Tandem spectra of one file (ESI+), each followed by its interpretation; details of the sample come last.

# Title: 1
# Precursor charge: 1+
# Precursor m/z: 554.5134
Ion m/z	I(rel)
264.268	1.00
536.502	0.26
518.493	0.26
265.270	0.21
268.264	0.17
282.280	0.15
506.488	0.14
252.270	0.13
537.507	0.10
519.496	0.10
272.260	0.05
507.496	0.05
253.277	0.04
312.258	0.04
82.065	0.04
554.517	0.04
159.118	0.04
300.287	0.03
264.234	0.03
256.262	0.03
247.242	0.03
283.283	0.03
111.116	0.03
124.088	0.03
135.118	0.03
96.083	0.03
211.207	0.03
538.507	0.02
Likely formula C34H67NO4 ([M+H]+, ion C34H68NO4+). Class: Organooxygen compounds. It comes off at 8.4 min.
Assigned peaks: 82.065: C5H8N+ | 252.270: C17H34N+ | 264.268: C18H34N+ | 268.264: C17H34NO+ | 272.260: C16H34NO2+ | 282.280: C18H36NO+ | 518.493: C34H64NO2+ loss of 2 H2O | 536.502: C34H66NO3+ loss of H2O | 554.517: C34H68NO4+ (precursor)

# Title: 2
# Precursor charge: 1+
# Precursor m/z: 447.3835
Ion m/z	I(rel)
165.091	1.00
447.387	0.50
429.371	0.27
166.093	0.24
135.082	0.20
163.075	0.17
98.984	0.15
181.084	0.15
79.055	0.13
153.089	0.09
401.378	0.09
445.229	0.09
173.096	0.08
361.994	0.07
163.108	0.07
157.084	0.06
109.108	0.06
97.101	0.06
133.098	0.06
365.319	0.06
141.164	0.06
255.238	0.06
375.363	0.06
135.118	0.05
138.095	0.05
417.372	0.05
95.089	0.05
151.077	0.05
Ion formula C29H51O3+; adduct and structure open. Class: Prenol lipids. It comes off at 8.7 min.
Assigned peaks: 79.055: C6H7+ | 97.101: C7H13+ | 135.118: C10H15+ | 141.164: C10H21+ | 151.077: C9H11O2+ | 163.075: C10H11O2+ | 165.091: C10H13O2+ | 173.096: C12H13O+ | 375.363: C26H47O+ loss of C3H4O2 | 401.378: C28H49O+ loss of CH2O2 | 417.372: C28H49O2+ loss of CH2O | 429.371: C29H49O2+ loss of H2O | 447.387: C29H51O3+ (precursor)
Chance of each structure for C29H50O3 [M+H]+: Cc1c(O)c(C)c2c(c1CO)OC(C)(CCCC(C)CCCC(C)CCCC(C)C)CC2 0.15 | Cc1c(C)c2c(c(C)c1O)CCC(C)(CCCC(C)CC(O)CC(C)CCCC(C)C)O2 0.07 | Tocopherylquinone, CC1=C(C)C(=O)C(CCC(C)(O)CCCC(C)CCCC(C)CCCC(C)C)=C(C)C1=O 0.07 | 13-hydroxy-alpha-tocopherol, Cc1c(C)c2c(c(C)c1O)CCC(C)(CCCC(C)CCCC(C)CCCC(C)CO)O2 0.06 | none of these 0.65

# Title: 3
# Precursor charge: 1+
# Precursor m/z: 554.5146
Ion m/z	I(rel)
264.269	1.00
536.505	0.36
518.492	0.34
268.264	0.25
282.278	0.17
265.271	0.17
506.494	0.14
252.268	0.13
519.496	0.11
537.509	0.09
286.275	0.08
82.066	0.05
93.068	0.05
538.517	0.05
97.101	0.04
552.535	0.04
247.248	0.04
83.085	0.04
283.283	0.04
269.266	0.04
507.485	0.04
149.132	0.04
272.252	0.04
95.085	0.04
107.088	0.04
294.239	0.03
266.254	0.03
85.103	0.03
Likely formula C34H67NO4 ([M+H]+, ion C34H68NO4+). Class: Organooxygen compounds. It comes off at 8.4 min.
Assigned peaks: 82.066: C5H8N+ | 97.101: C7H13+ | 252.268: C17H34N+ | 264.269: C18H34N+ | 268.264: C17H34NO+ | 282.278: C18H36NO+ | 286.275: C17H36NO2+ | 506.494: C33H64NO2+ loss of CH4O2 | 518.492: C34H64NO2+ loss of 2 H2O | 536.505: C34H66NO3+ loss of H2O

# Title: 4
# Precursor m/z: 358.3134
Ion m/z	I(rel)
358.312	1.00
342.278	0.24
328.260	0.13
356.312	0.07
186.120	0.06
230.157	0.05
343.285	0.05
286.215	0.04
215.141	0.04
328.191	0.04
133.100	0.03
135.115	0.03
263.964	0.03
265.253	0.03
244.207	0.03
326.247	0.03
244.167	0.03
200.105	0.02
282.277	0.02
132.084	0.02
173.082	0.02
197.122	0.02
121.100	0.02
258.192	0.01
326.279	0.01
No confident match or formula. It comes off at 8.2 min.

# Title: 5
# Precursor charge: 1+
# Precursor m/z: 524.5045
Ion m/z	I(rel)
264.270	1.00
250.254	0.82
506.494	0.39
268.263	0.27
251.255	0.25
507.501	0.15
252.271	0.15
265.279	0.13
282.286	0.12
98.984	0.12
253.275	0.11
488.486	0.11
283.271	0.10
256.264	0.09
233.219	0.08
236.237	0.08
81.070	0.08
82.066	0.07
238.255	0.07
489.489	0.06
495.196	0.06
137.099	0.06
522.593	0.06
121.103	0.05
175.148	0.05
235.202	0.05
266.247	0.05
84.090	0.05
Ion formula C33H66NO3+; adduct and structure open. Class: Sphingolipids. It comes off at 8.5 min.
Assigned peaks: 81.070: C6H9+ | 82.066: C5H8N+ | 175.148: C13H19+ | 236.237: C16H30N+ | 238.255: C16H32N+ | 250.254: C17H32N+ | 252.271: C17H34N+ | 256.264: C16H34NO+ | 264.270: C18H34N+ | 266.247: C17H32NO+ | 268.263: C17H34NO+ | 488.486: C33H62NO+ loss of 2 H2O | 506.494: C33H64NO2+ loss of H2O

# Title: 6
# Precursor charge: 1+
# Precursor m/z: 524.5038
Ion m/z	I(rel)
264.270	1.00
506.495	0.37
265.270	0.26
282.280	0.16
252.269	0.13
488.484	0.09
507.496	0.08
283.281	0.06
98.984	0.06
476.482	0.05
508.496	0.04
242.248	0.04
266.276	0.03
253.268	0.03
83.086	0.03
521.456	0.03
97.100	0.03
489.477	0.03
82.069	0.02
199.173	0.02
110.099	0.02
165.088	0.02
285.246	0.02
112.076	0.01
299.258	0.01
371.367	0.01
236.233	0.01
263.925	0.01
Lipid: Cer 18:1;O2/15:0 (C33H65NO3, [M+H]+). It comes off at 8.4 min.
Assigned peaks: 252.269: C17H34N+ | 264.270: C18H34N+ | 282.280: C18H36NO+ | 476.482: C32H62NO+ loss of CH4O2 | 488.484: C33H62NO+ loss of 2 H2O | 506.495: C33H64NO2+ loss of H2O

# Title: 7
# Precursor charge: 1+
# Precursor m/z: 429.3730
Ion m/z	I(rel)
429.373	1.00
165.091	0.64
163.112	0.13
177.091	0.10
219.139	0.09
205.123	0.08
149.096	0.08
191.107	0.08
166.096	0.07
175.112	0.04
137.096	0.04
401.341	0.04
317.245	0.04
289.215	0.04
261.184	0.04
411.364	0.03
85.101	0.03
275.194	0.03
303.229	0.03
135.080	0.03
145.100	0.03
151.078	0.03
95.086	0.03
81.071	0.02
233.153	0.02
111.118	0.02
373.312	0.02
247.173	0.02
Ion formula C29H49O2+; adduct and structure open. It comes off at 8.2 min.
Assigned peaks: 85.101: C6H13+ | 95.086: C7H11+ | 135.080: C9H11O+ | 137.096: C9H13O+ | 149.096: C10H13O+ | 163.112: C11H15O+ | 165.091: C10H13O2+ | 175.112: C12H15O+ | 177.091: C11H13O2+ | 191.107: C12H15O2+ | 205.123: C13H17O2+ | 219.139: C14H19O2+ | 261.184: C17H25O2+ loss of C12H24 | 289.215: C19H29O2+ loss of C10H20 | 401.341: C27H45O2+ loss of C2H4 | 411.364: C29H47O+ loss of H2O | 429.373: C29H49O2+ (precursor)

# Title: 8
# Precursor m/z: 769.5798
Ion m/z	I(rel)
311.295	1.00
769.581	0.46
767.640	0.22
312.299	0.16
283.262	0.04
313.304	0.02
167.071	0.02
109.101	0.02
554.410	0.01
Unassigned. It comes off at 8.6 min.

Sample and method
Organism or sample type: Homo sapiens
Mass spectrometer: maXis
Extract: 90% ethanol
Method: RP C18 LC-MS/MS positive, maXis qTOF
Material: feces (swab extract)
Dataset: AMG 500 antibiotics 09222016
Tags: Fecal, American Gut, antibiotic
Repository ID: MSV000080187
